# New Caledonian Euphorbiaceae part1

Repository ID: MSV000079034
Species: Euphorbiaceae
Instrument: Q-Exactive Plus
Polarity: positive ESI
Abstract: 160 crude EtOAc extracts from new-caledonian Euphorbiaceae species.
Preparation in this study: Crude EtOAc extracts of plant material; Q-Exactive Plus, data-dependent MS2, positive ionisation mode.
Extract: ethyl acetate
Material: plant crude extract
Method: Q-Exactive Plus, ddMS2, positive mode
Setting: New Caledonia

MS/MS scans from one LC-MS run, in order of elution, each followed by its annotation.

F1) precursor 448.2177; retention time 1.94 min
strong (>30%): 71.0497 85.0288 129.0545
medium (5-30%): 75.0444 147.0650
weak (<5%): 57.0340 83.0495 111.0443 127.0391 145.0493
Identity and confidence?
Level 2: 2-Phenylethyl D-rutinoside | C20H30O10 | [M+NH4]+ | CC1OC(OCC2OC(OCCc3ccccc3)C(O)C(O)C2O)C(O)C(O)C1O No standard was run, so an isomer is possible. Belongs to Organooxygen compounds.
Fragment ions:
  129.0545: C6H9O3+
  127.0391: C6H7O3+
  111.0443: C6H7O2+
  85.0288: C4H5O2+
  83.0495: C5H7O+
  75.0444: C3H7O2+
  71.0497: C4H7O+
  57.0340: C3H5O+

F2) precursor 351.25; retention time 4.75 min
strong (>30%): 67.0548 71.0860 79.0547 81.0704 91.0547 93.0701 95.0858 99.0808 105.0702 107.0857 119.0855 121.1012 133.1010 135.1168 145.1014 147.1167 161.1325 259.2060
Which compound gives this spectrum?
Level 3: C19H36O4 | [M+Na]+ | 1,2-dihydroxyheptadec-16-en-4-yl acetate or isomer | C=CCCCCCCCCCCCC(CC(O)CO)OC(C)=O Chain isomers are possible. Compound class: Lipids and lipid-like molecules > Fatty Acyls.
Fragment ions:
  259.2060: C18H27O+ (loss of CH9NaO3)
  161.1325: C12H17+
  147.1167: C11H15+
  145.1014: C11H13+
  119.0855: C9H11+
  107.0857: C8H11+
  105.0702: C8H9+
  99.0808: C6H11O+
  95.0858: C7H11+
  93.0701: C7H9+
  91.0547: C7H7+
  81.0704: C6H9+
  79.0547: C6H7+
  71.0860: C5H11+
  67.0548: C5H7+

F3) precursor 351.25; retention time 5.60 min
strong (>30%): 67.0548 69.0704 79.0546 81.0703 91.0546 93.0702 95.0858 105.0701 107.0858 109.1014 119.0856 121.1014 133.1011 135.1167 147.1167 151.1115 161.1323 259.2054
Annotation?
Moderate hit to 1,2-dihydroxyheptadec-16-en-4-yl acetate, C(CC=C)CCCCCCCCCC(CC(O)CO)OC(C)=O; C19H36O4 as [M+Na]+. The formula is firmer than the structure. The spectrum does not place double bonds or branches.
Fragment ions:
  259.2054: C18H27O+ (loss of CH9NaO3)
  161.1323: C12H17+
  147.1167: C11H15+
  119.0856: C9H11+
  109.1014: C8H13+
  107.0858: C8H11+
  105.0701: C8H9+
  95.0858: C7H11+
  93.0702: C7H9+
  91.0546: C7H7+
  81.0703: C6H9+
  79.0546: C6H7+
  69.0704: C5H9+
  67.0548: C5H7+

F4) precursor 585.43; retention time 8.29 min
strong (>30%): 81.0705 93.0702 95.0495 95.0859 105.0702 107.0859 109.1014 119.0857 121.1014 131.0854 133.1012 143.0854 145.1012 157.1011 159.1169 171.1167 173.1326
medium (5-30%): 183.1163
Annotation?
Ion C40H57O3+; neutral C40H56O3, RDBE 13; structure open.
Fragment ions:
  183.1163: C14H15+
  173.1326: C13H17+
  171.1167: C13H15+
  159.1169: C12H15+
  157.1011: C12H13+
  145.1012: C11H13+
  143.0854: C11H11+
  131.0854: C10H11+
  119.0857: C9H11+
  109.1014: C8H13+
  107.0859: C8H11+
  105.0702: C8H9+
  95.0859: C7H11+
  95.0495: C6H7O+
  93.0702: C7H9+
  81.0705: C6H9+

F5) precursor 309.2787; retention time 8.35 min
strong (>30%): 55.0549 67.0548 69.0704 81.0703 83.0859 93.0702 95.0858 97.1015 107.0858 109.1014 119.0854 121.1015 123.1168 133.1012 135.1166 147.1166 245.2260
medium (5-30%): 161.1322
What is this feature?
Best formula C20H36O2 as [M+H]+; not identified further.
Fragment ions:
  245.2260: C18H29+ (loss of C2H8O2)
  161.1322: C12H17+
  147.1166: C11H15+
  123.1168: C9H15+
  119.0854: C9H11+
  109.1014: C8H13+
  107.0858: C8H11+
  97.1015: C7H13+
  95.0858: C7H11+
  93.0702: C7H9+
  83.0859: C6H11+
  81.0703: C6H9+
  69.0704: C5H9+
  67.0548: C5H7+
  55.0549: C4H7+

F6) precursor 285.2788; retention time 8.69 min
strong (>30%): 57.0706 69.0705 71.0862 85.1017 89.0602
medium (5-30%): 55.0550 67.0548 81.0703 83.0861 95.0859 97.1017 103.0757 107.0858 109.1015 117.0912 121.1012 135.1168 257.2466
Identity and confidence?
Level 3: C18H36O2 | [M+H]+ | Methyl heptadecanoate or isomer | CCCCCCCCCCCCCCCCC(=O)OC Lipid shorthand: FA 17:0 methyl ester. Branching and double-bond position are not determined by this spectrum. (Lipids and lipid-like molecules > Fatty Acyls).
Fragment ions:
  103.0757: C5H11O2+
  95.0859: C7H11+
  83.0861: C6H11+
  81.0703: C6H9+
  71.0862: C5H11+
  69.0705: C5H9+
  67.0548: C5H7+
  57.0706: C4H9+
